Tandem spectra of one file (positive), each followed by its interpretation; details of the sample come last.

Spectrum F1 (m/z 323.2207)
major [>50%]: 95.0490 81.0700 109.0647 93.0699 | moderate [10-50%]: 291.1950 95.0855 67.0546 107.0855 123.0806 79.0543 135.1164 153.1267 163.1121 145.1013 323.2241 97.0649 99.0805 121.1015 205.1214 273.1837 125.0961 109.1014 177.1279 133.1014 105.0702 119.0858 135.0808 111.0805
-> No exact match. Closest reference: FA 18:3;O2 ([M+H-H2O]+ 293.2111), shifted by +30.0106 (+CH2O). Ion formula C19H31O4+. The link is tentative. Elutes at 244 s.
Assigned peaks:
  67.0546 C5H7+
  79.0543 C6H7+
  81.0700 C6H9+
  93.0699 C7H9+
  95.0490 C6H7O+
  95.0855 C7H11+
  97.0649 C6H9O+
  99.0805 C6H11O+
  105.0702 C8H9+
  107.0855 C8H11+
  109.0647 C7H9O+
  109.1014 C8H13+
  111.0805 C7H11O+
  119.0858 C9H11+
  121.1015 C9H13+
  123.0806 C8H11O+
  125.0961 C8H13O+ (loss of C11H18O3)
  133.1014 C10H13+ (loss of C9H18O4)
  135.0808 C9H11O+ (loss of C10H20O3)
  135.1164 C10H15+ (loss of C9H16O4)
  145.1013 C11H13+ (loss of C8H18O4)
  153.1267 C10H17O+ (loss of C9H14O3)
  163.1121 C11H15O+ (loss of C8H16O3)
  177.1279 C12H17O+ (loss of C7H14O3)
  323.2241 C19H31O4+ (precursor)

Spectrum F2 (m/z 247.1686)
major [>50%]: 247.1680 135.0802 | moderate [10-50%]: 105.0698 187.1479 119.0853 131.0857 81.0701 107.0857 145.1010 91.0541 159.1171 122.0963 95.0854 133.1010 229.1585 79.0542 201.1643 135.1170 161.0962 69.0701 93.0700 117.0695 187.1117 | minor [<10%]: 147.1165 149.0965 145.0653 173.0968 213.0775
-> Composition C16H23O2+; not identified further. Elutes at 247 s.
Assigned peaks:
  69.0701 C5H9+ (loss of C11H14O2)
  79.0542 C6H7+ (loss of C10H16O2)
  81.0701 C6H9+ (loss of C10H14O2)
  91.0541 C7H7+ (loss of C9H16O2)
  93.0700 C7H9+ (loss of C9H14O2)
  95.0854 C7H11+ (loss of C9H12O2)
  105.0698 C8H9+ (loss of C8H14O2)
  107.0857 C8H11+ (loss of C8H12O2)
  117.0695 C9H9+ (loss of C7H14O2)
  119.0853 C9H11+ (loss of C7H12O2)
  131.0857 C10H11+ (loss of C6H12O2)
  133.1010 C10H13+ (loss of C6H10O2)
  135.0802 C9H11O+ (loss of C7H12O)
  135.1170 C10H15+ (loss of C6H8O2)
  145.0653 C10H9O+ (loss of C6H14O)
  145.1010 C11H13+ (loss of C5H10O2)
  147.1165 C11H15+ (loss of C5H8O2)
  149.0965 C10H13O+ (loss of C6H10O)
  159.1171 C12H15+ (loss of C4H8O2)
  161.0962 C11H13O+ (loss of C5H10O)
  173.0968 C12H13O+ (loss of C4H10O)
  187.1117 C13H15O+ (loss of C3H8O)
  187.1479 C14H19+ (loss of C2H4O2)
  201.1643 C15H21+ (loss of CH2O2)
  229.1585 C16H21O+ (loss of H2O)
  247.1680 C16H23O2+ (precursor)

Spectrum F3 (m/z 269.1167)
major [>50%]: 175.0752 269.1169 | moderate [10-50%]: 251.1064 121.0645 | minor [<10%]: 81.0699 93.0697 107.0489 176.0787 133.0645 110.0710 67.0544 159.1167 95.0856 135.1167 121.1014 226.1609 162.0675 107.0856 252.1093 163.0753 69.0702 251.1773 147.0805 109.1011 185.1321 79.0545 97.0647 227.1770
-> Composition C17H17O3+; not identified further. Elutes at 247 s.
Assigned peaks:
  81.0699 C6H9+ (loss of C11H8O3)
  93.0697 C7H9+ (loss of C10H8O3)
  107.0489 C7H7O+ (loss of C10H10O2)
  121.0645 C8H9O+ (loss of C9H8O2)
  175.0752 C11H11O2+ (loss of C6H6O)
  251.1064 C17H15O2+ (loss of H2O)
  269.1169 C17H17O3+ (precursor)

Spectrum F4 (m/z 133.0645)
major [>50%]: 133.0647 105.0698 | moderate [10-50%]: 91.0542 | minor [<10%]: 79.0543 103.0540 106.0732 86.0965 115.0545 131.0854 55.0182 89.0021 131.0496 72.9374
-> Composition C9H9O+; not identified further. Elutes at 250 s.
Assigned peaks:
  79.0543 C6H7+ (loss of C3H2O)
  91.0542 C7H7+ (loss of C2H2O)
  103.0540 C8H7+ (loss of CH2O)
  105.0698 C8H9+ (loss of CO)
  133.0647 C9H9O+ (precursor)

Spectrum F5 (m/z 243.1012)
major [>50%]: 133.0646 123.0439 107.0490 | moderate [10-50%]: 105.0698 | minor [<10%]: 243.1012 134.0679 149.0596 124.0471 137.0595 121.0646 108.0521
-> [M+H]+, C15H14O3, Oc1ccc(C2COc3cc(O)ccc3C2)cc1, Equol [level 2] Isomers are not excluded. Belongs to Phenylpropanoids and polyketides > Isoflavonoids. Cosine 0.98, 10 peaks. Elutes at 251 s.
Assigned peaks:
  105.0698 C8H9+ (loss of C7H6O3)
  107.0490 C7H7O+ hydroxybenzyl
  121.0646 C8H9O+ (loss of C7H6O2)
  123.0439 C7H7O2+ (loss of C8H8O)
  133.0646 C9H9O+ (loss of C6H6O2)
  137.0595 C8H9O2+ (loss of C7H6O)
  149.0596 C9H9O2+ (*C1COc2cc(O)ccc2C1)
  243.1012 C15H15O3+ (precursor)

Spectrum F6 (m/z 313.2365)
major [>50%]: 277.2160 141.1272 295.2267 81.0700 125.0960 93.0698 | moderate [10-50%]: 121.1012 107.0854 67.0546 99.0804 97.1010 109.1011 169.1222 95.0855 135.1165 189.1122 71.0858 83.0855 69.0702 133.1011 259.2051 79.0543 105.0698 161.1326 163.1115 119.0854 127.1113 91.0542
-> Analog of FA 18:2;O; mass difference +15.9949, +O. So [M+H]+ of C18H32O4. The formula is firmer than the structure. Elutes at 252 s.
Assigned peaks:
  67.0546 C5H7+
  69.0702 C5H9+
  71.0858 C5H11+
  79.0543 C6H7+
  81.0700 C6H9+
  83.0855 C6H11+
  91.0542 C7H7+
  93.0698 C7H9+
  95.0855 C7H11+
  97.1010 C7H13+
  99.0804 C6H11O+
  105.0698 C8H9+
  107.0854 C8H11+
  109.1011 C8H13+
  119.0854 C9H11+ (loss of C9H22O4)
  121.1012 C9H13+ (loss of C9H20O4)
  125.0960 C8H13O+ (loss of C10H20O3)
  127.1113 C8H15O+ (loss of C10H18O3)
  133.1011 C10H13+ (loss of C8H20O4)
  135.1165 C10H15+ (loss of C8H18O4)
  161.1326 C12H17+ (loss of C6H16O4)
  163.1115 C11H15O+ (loss of C7H18O3)
  169.1222 C10H17O2+ (loss of C8H16O2)
  189.1122 C9H17O4+ (loss of C9H16)
  259.2051 C18H27O+ (loss of 3 H2O)
  277.2160 C18H29O2+ (loss of 2 H2O)
  295.2267 C18H31O3+ (loss of H2O)

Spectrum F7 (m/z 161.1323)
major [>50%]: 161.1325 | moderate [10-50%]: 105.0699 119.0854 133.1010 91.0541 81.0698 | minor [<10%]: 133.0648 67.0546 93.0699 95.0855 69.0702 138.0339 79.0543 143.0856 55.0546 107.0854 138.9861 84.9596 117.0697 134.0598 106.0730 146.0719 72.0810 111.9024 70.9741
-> Composition C12H17+; not identified further. Elutes at 253 s.
Assigned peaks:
  55.0546 C4H7+ (loss of C8H10)
  67.0546 C5H7+ (loss of C7H10)
  69.0702 C5H9+ (loss of C7H8)
  79.0543 C6H7+ (loss of C6H10)
  81.0698 C6H9+ (loss of C6H8)
  91.0541 C7H7+ (loss of C5H10)
  93.0699 C7H9+ (loss of C5H8)
  95.0855 C7H11+ (loss of C5H6)
  105.0699 C8H9+ (loss of C4H8)
  107.0854 C8H11+ (loss of C4H6)
  119.0854 C9H11+ (loss of C3H6)
  133.1010 C10H13+ (loss of C2H4)
  161.1325 C12H17+ (precursor)

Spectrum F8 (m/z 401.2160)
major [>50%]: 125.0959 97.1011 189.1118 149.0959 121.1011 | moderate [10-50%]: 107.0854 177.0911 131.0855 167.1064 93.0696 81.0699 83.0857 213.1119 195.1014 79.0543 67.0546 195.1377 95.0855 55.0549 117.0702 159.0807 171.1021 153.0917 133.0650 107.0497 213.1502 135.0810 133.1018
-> C20H33O8+; most likely C20H32O8 as [M+H]+. No structure assigned. Elutes at 255 s.
Assigned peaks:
  55.0549 C4H7+
  67.0546 C5H7+
  79.0543 C6H7+
  81.0699 C6H9+
  83.0857 C6H11+
  93.0696 C7H9+
  95.0855 C7H11+
  97.1011 C7H13+
  107.0497 C7H7O+
  107.0854 C8H11+
  117.0702 C9H9+
  121.1011 C9H13+
  125.0959 C8H13O+
  131.0855 C10H11+
  133.0650 C9H9O+
  133.1018 C10H13+
  135.0810 C9H11O+
  149.0959 C10H13O+
  153.0917 C9H13O2+
  159.0807 C11H11O+
  167.1064 C10H15O2+
  171.1021 C9H15O3+
  177.0911 C11H13O2+
  189.1118 C9H17O4+
  195.1014 C11H15O3+
  195.1377 C12H19O2+
  213.1119 C11H17O4+ (loss of C9H16O4)

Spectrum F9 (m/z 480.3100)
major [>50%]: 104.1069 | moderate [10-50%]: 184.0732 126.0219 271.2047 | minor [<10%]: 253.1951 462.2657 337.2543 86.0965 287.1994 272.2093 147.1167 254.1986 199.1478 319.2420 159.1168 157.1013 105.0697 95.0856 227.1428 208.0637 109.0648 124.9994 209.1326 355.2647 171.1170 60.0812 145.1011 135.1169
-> Lipid: LPC 15:1 (C23H46NO7P, [M+H]+). Elutes at 256 s.
Assigned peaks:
  86.0965 C5H12N+
  104.1069 C5H14NO+
  184.0732 C5H15NO4P+
  253.1951 C19H25+

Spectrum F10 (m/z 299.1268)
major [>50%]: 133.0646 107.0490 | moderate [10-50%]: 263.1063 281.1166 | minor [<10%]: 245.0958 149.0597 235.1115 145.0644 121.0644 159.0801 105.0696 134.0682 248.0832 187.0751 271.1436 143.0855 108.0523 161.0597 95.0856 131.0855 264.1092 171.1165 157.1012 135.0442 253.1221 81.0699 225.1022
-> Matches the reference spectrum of Enterolactone. Formula C18H18O4, ion [M+H]+, structure O=C1OCC(Cc2cccc(O)c2)C1Cc1cccc(O)c1. (Lignans, neolignans and related compounds > Furanoid lignans). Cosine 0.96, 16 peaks. Elutes at 256 s.
Assigned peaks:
  105.0696 C8H9+ (loss of C10H10O4)
  107.0490 C7H7O+ (*Cc1cccc(O)c1)
  121.0644 C8H9O+ (loss of C10H10O3)
  133.0646 C9H9O+ (loss of C9H10O3)
  135.0442 C8H7O2+ (loss of C10H12O2)
  145.0644 C10H9O+ (loss of C8H10O3)
  149.0597 C9H9O2+ (loss of C9H10O2)
  159.0801 C11H11O+ (loss of C7H8O3)
  161.0597 C10H9O2+ (loss of C8H10O2)
  187.0751 C12H11O2+ (loss of C6H8O2)
  235.1115 C17H15O+ (loss of CH2O2 + H2O)
  245.0958 C18H13O+ (loss of 3 H2O)
  253.1221 C17H17O2+ (loss of CH2O2)
  263.1063 C18H15O2+ (loss of 2 H2O)
  281.1166 C18H17O3+ (loss of H2O)

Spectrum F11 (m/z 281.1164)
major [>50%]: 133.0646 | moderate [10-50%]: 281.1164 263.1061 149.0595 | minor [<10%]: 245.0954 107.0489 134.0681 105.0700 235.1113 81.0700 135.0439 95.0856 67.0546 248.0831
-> Composition C18H17O3+; not identified further. Class: Furanoid lignans. Elutes at 256 s.
Assigned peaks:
  107.0489 C7H7O+ (loss of C11H10O2)
  133.0646 C9H9O+ (loss of C9H8O2)
  149.0595 C9H9O2+ (loss of C9H8O)
  245.0954 C18H13O+ (loss of 2 H2O)
  263.1061 C18H15O2+ (loss of H2O)
  281.1164 C18H17O3+ (precursor)
Structure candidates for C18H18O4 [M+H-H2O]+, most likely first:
  Enterolactone, O=C1OCC(Cc2cccc(O)c2)C1Cc1cccc(O)c1, p=0.30
  other, p=0.70

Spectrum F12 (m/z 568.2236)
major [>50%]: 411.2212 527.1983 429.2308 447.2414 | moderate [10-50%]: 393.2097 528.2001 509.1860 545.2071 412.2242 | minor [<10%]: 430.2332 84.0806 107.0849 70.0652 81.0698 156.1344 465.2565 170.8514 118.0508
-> Unassigned. Elutes at 258 s.

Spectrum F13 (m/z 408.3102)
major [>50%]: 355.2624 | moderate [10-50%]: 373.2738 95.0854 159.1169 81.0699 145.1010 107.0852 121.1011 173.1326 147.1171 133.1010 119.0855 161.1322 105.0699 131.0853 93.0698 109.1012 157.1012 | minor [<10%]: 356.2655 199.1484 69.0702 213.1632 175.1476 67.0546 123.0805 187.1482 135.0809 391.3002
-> Composition C24H42NO4+; not identified further. Class: Steroids and steroid derivatives. Elutes at 259 s.
Assigned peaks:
  67.0546 C5H7+
  69.0702 C5H9+
  81.0699 C6H9+
  93.0698 C7H9+
  95.0854 C7H11+
  105.0699 C8H9+
  107.0852 C8H11+
  109.1012 C8H13+
  119.0855 C9H11+
  121.1011 C9H13+
  123.0805 C8H11O+
  131.0853 C10H11+
  133.1010 C10H13+
  135.0809 C9H11O+
  145.1010 C11H13+
  147.1171 C11H15+
  157.1012 C12H13+
  159.1169 C12H15+
  161.1322 C12H17+
  173.1326 C13H17+
  175.1476 C13H19+
  187.1482 C14H19+
  199.1484 C15H19+
  213.1632 C16H21+ (loss of C8H21NO4)
  355.2624 C24H35O2+ (loss of 2 H2O + NH3)
  373.2738 C24H37O3+ (loss of H2O + NH3)
Structure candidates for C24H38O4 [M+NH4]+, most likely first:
  Apocholic acid, CC(CCC(=O)O)C1CCC2=C3CCC4CC(O)CCC4(C)C3CC(O)C21C, p=0.37
  7alpha-hydroxy-3-oxo-5beta-cholan-24-oate, CC(CCC(=O)O)C1CCC2C3C(O)CC4CC(=O)CCC4(C)C3CCC12C, p=0.07
  other, p=0.56

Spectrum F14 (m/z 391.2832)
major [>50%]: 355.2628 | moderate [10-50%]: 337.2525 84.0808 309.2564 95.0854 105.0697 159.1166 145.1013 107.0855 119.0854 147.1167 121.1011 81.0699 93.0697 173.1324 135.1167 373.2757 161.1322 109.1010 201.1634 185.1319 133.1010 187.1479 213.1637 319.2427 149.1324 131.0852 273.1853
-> Level 2: cholic acid | C24H40O5 | [M+H-H2O]+ | CC(CCC(=O)O)C1CCC2C3C(O)CC4CC(O)CCC4(C)C3CC(O)C12C. Compound class: Lipids and lipid-like molecules > Steroids and steroid derivatives. Elutes at 259 s.
Assigned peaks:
  81.0699 C6H9+
  93.0697 C7H9+
  95.0854 C7H11+
  105.0697 C8H9+
  107.0855 C8H11+
  109.1010 C8H13+
  119.0854 C9H11+
  121.1011 C9H13+
  131.0852 C10H11+
  133.1010 C10H13+
  135.1167 C10H15+
  145.1013 C11H13+
  147.1167 C11H15+
  149.1324 C11H17+
  159.1166 C12H15+
  161.1322 C12H17+
  173.1324 C13H17+
  185.1319 C14H17+
  187.1479 C14H19+
  201.1634 C15H21+ (loss of C9H18O4)
  213.1637 C16H21+ (loss of C8H18O4)
  309.2564 C23H33+ (loss of CH6O4)
  337.2525 C24H33O+ (loss of 3 H2O)
  355.2628 C24H35O2+ (loss of 2 H2O)

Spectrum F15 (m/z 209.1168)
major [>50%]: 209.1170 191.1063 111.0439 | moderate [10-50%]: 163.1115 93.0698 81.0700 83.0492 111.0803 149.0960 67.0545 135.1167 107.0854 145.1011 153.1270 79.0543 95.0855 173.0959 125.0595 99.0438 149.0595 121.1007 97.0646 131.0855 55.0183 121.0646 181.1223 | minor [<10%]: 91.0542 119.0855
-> Composition C12H17O3+; not identified further. Elutes at 260 s.
Assigned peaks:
  55.0183 C3H3O+ (loss of C9H14O2)
  67.0545 C5H7+ (loss of C7H10O3)
  79.0543 C6H7+ (loss of C6H10O3)
  81.0700 C6H9+ (loss of C6H8O3)
  83.0492 C5H7O+ (loss of C7H10O2)
  91.0542 C7H7+ (loss of C5H10O3)
  93.0698 C7H9+ (loss of C5H8O3)
  95.0855 C7H11+ (loss of C5H6O3)
  97.0646 C6H9O+ (loss of C6H8O2)
  99.0438 C5H7O2+ (loss of C7H10O)
  107.0854 C8H11+ (loss of C4H6O3)
  111.0439 C6H7O2+ (loss of C6H10O)
  111.0803 C7H11O+ (loss of C5H6O2)
  119.0855 C9H11+ (loss of C3H6O3)
  121.0646 C8H9O+ (loss of C4H8O2)
  121.1007 C9H13+ (loss of C3H4O3)
  125.0595 C7H9O2+ (loss of C5H8O)
  131.0855 C10H11+ (loss of C2H6O3)
  135.1167 C10H15+ (loss of C2H2O3)
  145.1011 C11H13+ (loss of CH2O2 + H2O)
  149.0595 C9H9O2+ (loss of C3H8O)
  149.0960 C10H13O+ (loss of C2H4O2)
  153.1270 C10H17O+ (loss of C2O2)
  163.1115 C11H15O+ (loss of CH2O2)
  173.0959 C12H13O+ (loss of 2 H2O)
  181.1223 C11H17O2+ (loss of CO)
  191.1063 C12H15O2+ (loss of H2O)
  209.1170 C12H17O3+ (precursor)

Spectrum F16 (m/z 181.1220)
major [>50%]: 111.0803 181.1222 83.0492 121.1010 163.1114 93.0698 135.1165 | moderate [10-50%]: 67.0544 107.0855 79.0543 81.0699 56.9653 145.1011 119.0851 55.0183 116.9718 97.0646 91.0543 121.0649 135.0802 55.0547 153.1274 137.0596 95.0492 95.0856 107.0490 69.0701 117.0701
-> Composition C11H17O2+; not identified further. Elutes at 261 s.
Assigned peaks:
  55.0183 C3H3O+ (loss of C8H14O)
  55.0547 C4H7+ (loss of C7H10O2)
  67.0544 C5H7+ (loss of C6H10O2)
  69.0701 C5H9+ (loss of C6H8O2)
  79.0543 C6H7+ (loss of C5H10O2)
  81.0699 C6H9+ (loss of C5H8O2)
  83.0492 C5H7O+ (loss of C6H10O)
  91.0543 C7H7+ (loss of C4H10O2)
  93.0698 C7H9+ (loss of C4H8O2)
  95.0492 C6H7O+ (loss of C5H10O)
  95.0856 C7H11+ (loss of C4H6O2)
  97.0646 C6H9O+ (loss of C5H8O)
  107.0490 C7H7O+ (loss of C4H10O)
  107.0855 C8H11+ (loss of C3H6O2)
  111.0803 C7H11O+ (loss of C4H6O)
  117.0701 C9H9+ (loss of C2H8O2)
  119.0851 C9H11+ (loss of C2H6O2)
  121.0649 C8H9O+ (loss of C3H8O)
  121.1010 C9H13+ (loss of C2H4O2)
  135.0802 C9H11O+ (loss of C2H6O)
  135.1165 C10H15+ (loss of CH2O2)
  137.0596 C8H9O2+ (loss of C3H8)
  145.1011 C11H13+ (loss of 2 H2O)
  153.1274 C10H17O+ (loss of CO)
  163.1114 C11H15O+ (loss of H2O)
  181.1222 C11H17O2+ (precursor)

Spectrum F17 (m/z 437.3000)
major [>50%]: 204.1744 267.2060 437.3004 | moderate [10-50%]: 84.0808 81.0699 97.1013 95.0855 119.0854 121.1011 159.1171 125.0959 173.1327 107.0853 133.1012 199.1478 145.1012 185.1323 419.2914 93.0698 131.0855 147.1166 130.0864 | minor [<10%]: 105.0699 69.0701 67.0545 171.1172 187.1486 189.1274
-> Ion C24H41N2O5+; neutral C24H40N2O5, RDBE 6; structure open. Elutes at 262 s.
Assigned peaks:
  67.0545 C5H7+
  69.0701 C5H9+
  81.0699 C6H9+
  84.0808 C5H10N+
  93.0698 C7H9+
  95.0855 C7H11+
  97.1013 C7H13+
  105.0699 C8H9+
  107.0853 C8H11+
  119.0854 C9H11+
  121.1011 C9H13+
  125.0959 C8H13O+
  130.0864 C6H12NO2+
  131.0855 C10H11+
  133.1012 C10H13+
  145.1012 C11H13+
  147.1166 C11H15+
  159.1171 C12H15+
  171.1172 C13H15+
  173.1327 C13H17+
  185.1323 C14H17+
  187.1486 C14H19+
  189.1274 C13H17O+
  199.1478 C15H19+
  204.1744 C14H22N+
  267.2060 C15H27N2O2+ (loss of C9H14O3)
  419.2914 C24H39N2O4+ (loss of H2O)
  437.3004 C24H41N2O5+ (precursor)

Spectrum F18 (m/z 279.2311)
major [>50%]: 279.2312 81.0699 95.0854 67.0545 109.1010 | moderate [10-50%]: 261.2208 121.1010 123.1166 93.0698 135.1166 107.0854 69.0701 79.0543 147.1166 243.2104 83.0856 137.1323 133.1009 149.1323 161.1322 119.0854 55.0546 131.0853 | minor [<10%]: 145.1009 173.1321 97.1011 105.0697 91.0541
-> Composition C18H31O2+; not identified further. Class: Fatty Acyls. Elutes at 262 s.
Assigned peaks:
  55.0546 C4H7+
  67.0545 C5H7+
  69.0701 C5H9+
  79.0543 C6H7+
  81.0699 C6H9+ (loss of C12H22O2)
  83.0856 C6H11+ (loss of C12H20O2)
  91.0541 C7H7+ (loss of C11H24O2)
  93.0698 C7H9+ (loss of C11H22O2)
  95.0854 C7H11+ (loss of C11H20O2)
  97.1011 C7H13+ (loss of C11H18O2)
  105.0697 C8H9+ (loss of C10H22O2)
  107.0854 C8H11+ (loss of C10H20O2)
  109.1010 C8H13+ (loss of C10H18O2)
  119.0854 C9H11+ (loss of C9H20O2)
  121.1010 C9H13+ (loss of C9H18O2)
  123.1166 C9H15+ (loss of C9H16O2)
  131.0853 C10H11+ (loss of C8H20O2)
  133.1009 C10H13+ (loss of C8H18O2)
  135.1166 C10H15+ (loss of C8H16O2)
  137.1323 C10H17+ (loss of C8H14O2)
  145.1009 C11H13+ (loss of C7H18O2)
  147.1166 C11H15+ (loss of C7H16O2)
  149.1323 C11H17+ (loss of C7H14O2)
  161.1322 C12H17+ (loss of C6H14O2)
  243.2104 C18H27+ (loss of 2 H2O)
  261.2208 C18H29O+ (loss of H2O)
  279.2312 C18H31O2+ (precursor)

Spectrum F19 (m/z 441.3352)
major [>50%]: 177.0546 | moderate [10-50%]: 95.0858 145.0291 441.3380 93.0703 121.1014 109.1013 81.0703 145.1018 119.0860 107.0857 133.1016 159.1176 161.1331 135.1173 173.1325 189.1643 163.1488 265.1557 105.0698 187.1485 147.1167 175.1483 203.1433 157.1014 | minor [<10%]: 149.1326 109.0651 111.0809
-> Composition C29H45O3+; not identified further. Elutes at 263 s.
Assigned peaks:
  81.0703 C6H9+
  93.0703 C7H9+
  95.0858 C7H11+
  105.0698 C8H9+
  107.0857 C8H11+
  109.0651 C7H9O+
  109.1013 C8H13+
  111.0809 C7H11O+
  119.0860 C9H11+
  121.1014 C9H13+
  133.1016 C10H13+
  135.1173 C10H15+
  145.0291 C9H5O2+
  145.1018 C11H13+
  147.1167 C11H15+
  149.1326 C11H17+
  157.1014 C12H13+
  159.1176 C12H15+
  161.1331 C12H17+
  163.1488 C12H19+
  173.1325 C13H17+
  175.1483 C13H19+
  177.0546 C10H9O3+
  187.1485 C14H19+
  189.1643 C14H21+
  203.1433 C14H19O+
  441.3380 C29H45O3+ (precursor)

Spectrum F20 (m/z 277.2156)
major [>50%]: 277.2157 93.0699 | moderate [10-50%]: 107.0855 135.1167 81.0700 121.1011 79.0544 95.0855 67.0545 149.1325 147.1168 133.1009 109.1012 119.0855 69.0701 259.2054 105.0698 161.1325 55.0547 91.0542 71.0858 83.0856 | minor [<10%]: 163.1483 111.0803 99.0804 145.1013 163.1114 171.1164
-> Composition C18H29O2+; not identified further. Elutes at 264 s.
Assigned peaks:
  55.0547 C4H7+
  67.0545 C5H7+
  69.0701 C5H9+
  71.0858 C5H11+
  79.0544 C6H7+ (loss of C12H22O2)
  81.0700 C6H9+ (loss of C12H20O2)
  83.0856 C6H11+ (loss of C12H18O2)
  91.0542 C7H7+ (loss of C11H22O2)
  93.0699 C7H9+ (loss of C11H20O2)
  95.0855 C7H11+ (loss of C11H18O2)
  99.0804 C6H11O+ (loss of C12H18O)
  105.0698 C8H9+ (loss of C10H20O2)
  107.0855 C8H11+ (loss of C10H18O2)
  109.1012 C8H13+ (loss of C10H16O2)
  111.0803 C7H11O+ (loss of C11H18O)
  119.0855 C9H11+ (loss of C9H18O2)
  121.1011 C9H13+ (loss of C9H16O2)
  133.1009 C10H13+ (loss of C8H16O2)
  135.1167 C10H15+ (loss of C8H14O2)
  145.1013 C11H13+ (loss of C7H16O2)
  147.1168 C11H15+ (loss of C7H14O2)
  149.1325 C11H17+ (loss of C7H12O2)
  161.1325 C12H17+ (loss of C6H12O2)
  163.1114 C11H15O+ (loss of C7H14O)
  163.1483 C12H19+ (loss of C6H10O2)
  259.2054 C18H27O+ (loss of H2O)
  277.2157 C18H29O2+ (precursor)

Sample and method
Organism: Mus musculus
MS platform: Q Exactive
Study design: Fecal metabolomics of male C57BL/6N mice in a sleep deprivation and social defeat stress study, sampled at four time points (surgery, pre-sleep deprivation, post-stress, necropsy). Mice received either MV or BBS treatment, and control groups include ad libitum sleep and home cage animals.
Time: post stress
Treatment: BBS (control)
Strain: C57BL/6N
Extract: methanol-water (1:1)
Method: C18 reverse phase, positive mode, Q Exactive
Sleep: ad libitum
Material: stool
Latitude and longitude as deposited: 42.06 N, 87.67 W
Data set: ONR Primary - Stool
Tags: sleep, GNPS, ONR, Stool, Metabolomics
